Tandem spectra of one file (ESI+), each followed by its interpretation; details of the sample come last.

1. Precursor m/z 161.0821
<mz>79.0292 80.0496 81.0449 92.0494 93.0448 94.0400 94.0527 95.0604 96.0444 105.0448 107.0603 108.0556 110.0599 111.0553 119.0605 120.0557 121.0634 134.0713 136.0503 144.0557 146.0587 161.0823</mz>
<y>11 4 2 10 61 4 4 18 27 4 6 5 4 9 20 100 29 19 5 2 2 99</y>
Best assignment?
Peaks explained: 134.0713 C7H8N3+, 120.0557 C6H6N3+, 119.0605 C7H7N2+, 95.0604 C5H7N2+, 93.0448 C5H5N2+, 79.0292 C4H3N2+. Ion formula C8H9N4+; adduct and structure open. Confidence 1.00. Observed at 0.3 min.

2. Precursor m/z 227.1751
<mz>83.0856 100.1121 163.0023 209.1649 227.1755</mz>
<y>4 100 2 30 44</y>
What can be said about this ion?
Peaks explained: 209.1649 C12H21N2O+, 100.1121 C6H14N+. Ion formula C12H23N2O2+; adduct and structure open. Confidence 1.00. Observed at 0.5 min.

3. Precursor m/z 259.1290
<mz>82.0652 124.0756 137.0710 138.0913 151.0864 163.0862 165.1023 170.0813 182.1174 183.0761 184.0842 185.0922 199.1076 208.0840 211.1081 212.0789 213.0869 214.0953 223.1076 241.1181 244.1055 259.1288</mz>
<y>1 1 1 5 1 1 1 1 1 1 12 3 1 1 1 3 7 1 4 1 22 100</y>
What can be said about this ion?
Assigned ions: 223.1076 C11H15N2O3+, 213.0869 C9H13N2O4+, 138.0913 C8H12NO+. Ion C11H19N2O5+, likely [M+H]+ of C11H18N2O5; structure open. Confidence 0.99. Observed at 0.9 min.
Chance of each structure for C11H18N2O5 [M+H]+: aplysiapalythine C, CN=C1CC(O)(CO)CC(NCC(=O)O)=C1OC 29%; COC1=C(NC=C(O)CO)CC(O)(CO)CC1=N (in silico) 6%; something else 65%

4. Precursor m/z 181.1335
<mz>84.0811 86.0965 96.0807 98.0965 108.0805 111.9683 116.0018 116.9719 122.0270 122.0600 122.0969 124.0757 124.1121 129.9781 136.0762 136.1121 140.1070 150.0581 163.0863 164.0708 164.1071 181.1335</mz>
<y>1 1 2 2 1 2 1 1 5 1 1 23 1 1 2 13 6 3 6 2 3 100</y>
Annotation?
Ion formula C10H17N2O+; adduct and structure open. Confidence 0.98. Observed at 0.9 min.

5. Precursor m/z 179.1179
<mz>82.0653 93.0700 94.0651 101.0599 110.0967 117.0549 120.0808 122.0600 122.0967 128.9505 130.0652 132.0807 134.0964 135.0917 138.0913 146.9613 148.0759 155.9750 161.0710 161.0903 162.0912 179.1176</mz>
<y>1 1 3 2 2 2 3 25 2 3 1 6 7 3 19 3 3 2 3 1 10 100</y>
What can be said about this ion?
Fragment formulas: 162.0912 C10H12NO+, 138.0913 C8H12NO+, 134.0964 C9H12N+, 132.0807 C9H10N+, 122.0600 C7H8NO+, 94.0651 C6H8N+. Ion formula C10H15N2O+; adduct and structure open. Confidence 1.00. Observed at 0.9 min.

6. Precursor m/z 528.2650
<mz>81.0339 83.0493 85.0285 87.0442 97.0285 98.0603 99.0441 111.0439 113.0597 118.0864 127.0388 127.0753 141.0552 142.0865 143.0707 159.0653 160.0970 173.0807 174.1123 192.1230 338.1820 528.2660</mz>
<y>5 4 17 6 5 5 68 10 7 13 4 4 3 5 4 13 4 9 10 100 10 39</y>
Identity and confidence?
Fragment formulas: 192.1230 C8H18NO4+, 99.0441 C5H7O2+. Ion C22H42NO13+, likely [M+H]+ of C22H41NO13; structure open. Class: Organooxygen compounds. Confidence 0.94. Observed at 1.0 min.

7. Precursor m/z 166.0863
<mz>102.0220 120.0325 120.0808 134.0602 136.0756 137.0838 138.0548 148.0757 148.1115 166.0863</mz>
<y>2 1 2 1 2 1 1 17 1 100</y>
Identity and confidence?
Peaks explained: 148.0757 C9H10NO+, 120.0808 C8H10N+. Ion C9H12NO2+, likely [M+H]+ of C9H11NO2; structure open. Confidence 0.95. Observed at 1.0 min.

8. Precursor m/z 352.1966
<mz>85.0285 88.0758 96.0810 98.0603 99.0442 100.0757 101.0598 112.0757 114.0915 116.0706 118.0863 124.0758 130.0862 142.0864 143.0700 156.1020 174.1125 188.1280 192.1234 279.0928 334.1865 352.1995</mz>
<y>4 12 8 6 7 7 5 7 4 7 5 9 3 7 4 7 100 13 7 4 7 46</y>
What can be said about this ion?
Ion formula C15H30NO8+; adduct and structure open. Class: Organooxygen compounds. Confidence 1.00. Observed at 1.0 min.

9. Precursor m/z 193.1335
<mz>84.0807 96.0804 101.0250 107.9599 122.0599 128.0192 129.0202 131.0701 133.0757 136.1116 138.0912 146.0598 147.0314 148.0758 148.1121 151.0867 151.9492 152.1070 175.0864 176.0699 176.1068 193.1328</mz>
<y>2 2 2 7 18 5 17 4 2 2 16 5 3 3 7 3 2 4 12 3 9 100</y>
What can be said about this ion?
Main product ions: 176.1068 C11H14NO+, 138.0912 C8H12NO+, 122.0599 C7H8NO+. Ion formula C11H17N2O+; adduct and structure open. Confidence 0.98. Observed at 1.0 min.

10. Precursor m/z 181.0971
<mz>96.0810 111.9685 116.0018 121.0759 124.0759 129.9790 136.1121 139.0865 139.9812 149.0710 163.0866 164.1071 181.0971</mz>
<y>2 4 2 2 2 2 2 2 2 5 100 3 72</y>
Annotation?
Ion formula C9H13N2O2+; adduct and structure open. Confidence 1.00. Observed at 1.1 min.

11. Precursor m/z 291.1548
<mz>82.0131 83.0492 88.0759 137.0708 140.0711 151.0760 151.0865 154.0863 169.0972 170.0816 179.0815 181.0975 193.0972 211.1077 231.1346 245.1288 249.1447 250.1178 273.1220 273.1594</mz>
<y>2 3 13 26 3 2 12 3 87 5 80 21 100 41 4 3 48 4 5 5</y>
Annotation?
Assigned ions: 249.1447 C10H21N2O5+, 193.0972 C10H13N2O2+, 179.0815 C9H11N2O2+, 169.0972 C8H13N2O2+. Ion C12H23N2O6+, likely [M+H]+ of C12H22N2O6; structure open. Confidence 0.96. Observed at 1.1 min.

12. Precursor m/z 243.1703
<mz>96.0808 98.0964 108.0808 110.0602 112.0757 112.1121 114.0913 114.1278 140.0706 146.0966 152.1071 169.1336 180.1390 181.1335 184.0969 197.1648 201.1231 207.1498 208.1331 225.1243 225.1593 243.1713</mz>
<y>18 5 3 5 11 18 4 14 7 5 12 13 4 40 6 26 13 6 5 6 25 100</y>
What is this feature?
Fragments: 197.1648 C11H21N2O+, 181.1335 C10H17N2O+. Ion formula C12H23N2O3+; adduct and structure open. Confidence 0.98. Observed at 1.2 min.

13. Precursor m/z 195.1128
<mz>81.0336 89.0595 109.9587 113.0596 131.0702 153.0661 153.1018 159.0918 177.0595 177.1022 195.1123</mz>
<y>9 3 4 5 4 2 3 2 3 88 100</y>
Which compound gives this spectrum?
Main product ions: 177.1022 C10H13N2O+, 113.0596 C6H9O2+, 81.0336 C5H5O+. Ion formula C10H15N2O2+; adduct and structure open. Confidence 0.99. Observed at 1.3 min.

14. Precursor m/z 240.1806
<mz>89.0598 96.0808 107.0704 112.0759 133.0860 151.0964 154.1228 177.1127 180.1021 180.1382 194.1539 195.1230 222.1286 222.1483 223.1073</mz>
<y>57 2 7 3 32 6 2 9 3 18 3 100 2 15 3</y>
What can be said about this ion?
Fragments: 195.1230 C8H19O5+, 177.1127 C8H17O4+, 89.0598 C4H9O2+. Ion C10H26NO5+, likely [M+NH4]+ of C10H22O5; structure open. Confidence 0.92. Observed at 1.7 min.
Chance of each structure for C10H22O5 [M+NH4]+: 3,6,9,12-Tetraoxatetradecan-1-ol, CCOCCOCCOCCOCCO 43%; something else 57%

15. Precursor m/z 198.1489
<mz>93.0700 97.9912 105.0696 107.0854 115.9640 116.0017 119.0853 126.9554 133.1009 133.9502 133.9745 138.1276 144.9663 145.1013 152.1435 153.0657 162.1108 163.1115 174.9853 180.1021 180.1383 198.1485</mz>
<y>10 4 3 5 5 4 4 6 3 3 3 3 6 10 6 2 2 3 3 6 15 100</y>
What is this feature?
Fragment formulas: 180.1383 C11H18NO+, 145.1013 C11H13+, 93.0700 C7H9+. Ion formula C11H20NO2+; adduct and structure open. Confidence 0.99. Observed at 1.9 min.

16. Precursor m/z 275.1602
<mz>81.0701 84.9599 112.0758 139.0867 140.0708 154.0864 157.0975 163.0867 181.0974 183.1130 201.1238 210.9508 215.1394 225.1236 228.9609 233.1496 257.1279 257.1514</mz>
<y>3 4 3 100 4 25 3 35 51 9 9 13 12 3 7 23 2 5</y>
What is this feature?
Assigned ions: 181.0974 C9H13N2O2+, 163.0867 C9H11N2O+, 154.0864 C8H12NO2+, 139.0867 C7H11N2O+. Ion formula C12H23N2O5+; adduct and structure open. Confidence 0.95. Observed at 1.9 min.

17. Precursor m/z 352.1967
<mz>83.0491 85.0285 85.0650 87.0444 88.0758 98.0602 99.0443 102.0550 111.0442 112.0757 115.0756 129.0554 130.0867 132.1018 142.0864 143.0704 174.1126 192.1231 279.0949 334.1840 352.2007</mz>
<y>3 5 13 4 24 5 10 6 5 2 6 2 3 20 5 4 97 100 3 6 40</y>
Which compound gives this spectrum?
Fragments: 192.1231 C8H18NO4+, 174.1126 C8H16NO3+, 132.1018 C6H14NO2+, 88.0758 C4H10NO+. Ion formula C15H30NO8+; adduct and structure open. Confidence 0.99. Observed at 1.9 min.

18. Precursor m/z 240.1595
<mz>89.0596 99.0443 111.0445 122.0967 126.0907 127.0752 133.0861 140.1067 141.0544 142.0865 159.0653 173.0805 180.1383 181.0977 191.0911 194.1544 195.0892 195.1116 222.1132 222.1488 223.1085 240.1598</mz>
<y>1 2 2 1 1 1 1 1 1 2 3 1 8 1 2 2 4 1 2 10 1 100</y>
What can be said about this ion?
Fragments: 222.1488 C13H20NO2+, 194.1544 C12H20NO+, 180.1383 C11H18NO+, 142.0865 C7H12NO2+, 111.0445 C6H7O2+, 99.0443 C5H7O2+. Ion C13H22NO3+, likely [M+H]+ of C13H21NO3; structure open. Confidence 0.72. Observed at 2.0 min.

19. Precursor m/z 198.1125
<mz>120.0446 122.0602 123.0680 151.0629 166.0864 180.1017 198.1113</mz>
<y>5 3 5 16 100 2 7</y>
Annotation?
Fragment formulas: 166.0864 C9H12NO2+, 120.0446 C7H6NO+. Ion C10H16NO3+, likely [M+H]+ of C10H15NO3; structure open. Confidence 0.98. Observed at 2.0 min.

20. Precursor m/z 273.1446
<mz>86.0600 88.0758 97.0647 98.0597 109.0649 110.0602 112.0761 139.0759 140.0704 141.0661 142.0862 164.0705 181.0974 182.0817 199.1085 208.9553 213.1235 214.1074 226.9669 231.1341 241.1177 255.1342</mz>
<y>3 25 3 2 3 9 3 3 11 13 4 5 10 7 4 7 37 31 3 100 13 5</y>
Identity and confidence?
Ion formula C12H21N2O5+; adduct and structure open. Confidence 0.99. Observed at 2.0 min.

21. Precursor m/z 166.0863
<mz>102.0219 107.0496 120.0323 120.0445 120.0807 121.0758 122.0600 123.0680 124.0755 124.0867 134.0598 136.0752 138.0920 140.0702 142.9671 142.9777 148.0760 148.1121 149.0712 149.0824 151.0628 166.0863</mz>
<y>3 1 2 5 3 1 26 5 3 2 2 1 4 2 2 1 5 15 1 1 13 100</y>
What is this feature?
Assigned ions: 148.0760 C9H10NO+, 122.0600 C7H8NO+, 120.0445 C7H6NO+. Ion formula C9H12NO2+; adduct and structure open. Confidence 1.00. Observed at 2.1 min.

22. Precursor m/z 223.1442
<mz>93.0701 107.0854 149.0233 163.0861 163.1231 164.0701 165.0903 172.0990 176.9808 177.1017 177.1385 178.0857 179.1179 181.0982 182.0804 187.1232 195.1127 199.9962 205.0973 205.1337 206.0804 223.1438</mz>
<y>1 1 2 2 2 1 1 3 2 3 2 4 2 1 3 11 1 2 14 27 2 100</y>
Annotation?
Main product ions: 205.1337 C12H17N2O+, 187.1232 C12H15N2+, 178.0857 C10H12NO2+. Ion formula C12H19N2O2+; adduct and structure open. Confidence 0.98. Observed at 2.2 min.

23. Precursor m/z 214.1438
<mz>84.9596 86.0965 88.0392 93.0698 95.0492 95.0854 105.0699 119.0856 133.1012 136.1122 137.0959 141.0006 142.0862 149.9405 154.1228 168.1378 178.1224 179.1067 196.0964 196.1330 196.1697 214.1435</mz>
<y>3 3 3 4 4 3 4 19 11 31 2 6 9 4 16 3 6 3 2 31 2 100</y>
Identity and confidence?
Main product ions: 196.1330 C11H18NO2+, 154.1228 C9H16NO+, 142.0862 C7H12NO2+, 136.1122 C9H14N+, 133.1012 C10H13+, 119.0856 C9H11+. Ion formula C11H20NO3+; adduct and structure open. Confidence 0.99. Observed at 2.2 min.

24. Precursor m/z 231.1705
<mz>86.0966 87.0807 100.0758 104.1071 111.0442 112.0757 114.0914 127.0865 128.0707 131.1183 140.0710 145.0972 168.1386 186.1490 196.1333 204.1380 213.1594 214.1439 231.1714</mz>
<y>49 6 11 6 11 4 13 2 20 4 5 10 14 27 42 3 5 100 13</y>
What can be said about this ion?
Fragments: 214.1439 C11H20NO3+, 86.0966 C5H12N+. Ion formula C11H23N2O3+; adduct and structure open. Confidence 1.00. Observed at 2.3 min.

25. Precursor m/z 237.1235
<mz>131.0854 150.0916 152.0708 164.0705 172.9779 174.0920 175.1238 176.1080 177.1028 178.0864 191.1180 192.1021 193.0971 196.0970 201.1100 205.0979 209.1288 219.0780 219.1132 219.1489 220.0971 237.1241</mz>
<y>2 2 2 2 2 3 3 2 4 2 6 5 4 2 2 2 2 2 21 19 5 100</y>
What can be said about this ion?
Peaks explained: 220.0971 C12H14NO3+, 219.1132 C12H15N2O2+, 193.0971 C10H13N2O2+, 192.1021 C11H14NO2+, 191.1180 C11H15N2O+, 177.1028 C10H13N2O+. Ion formula C12H17N2O3+; adduct and structure open. Confidence 0.99. Observed at 2.3 min.

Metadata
Source given for the study: environmental samples
Mass spectrometer: Q Exactive
Extract: solid phase extraction (PPL), methanol
Method: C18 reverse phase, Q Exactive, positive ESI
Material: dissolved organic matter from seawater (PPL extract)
Data set: Lab ETNP 2017 and 2018
Accession: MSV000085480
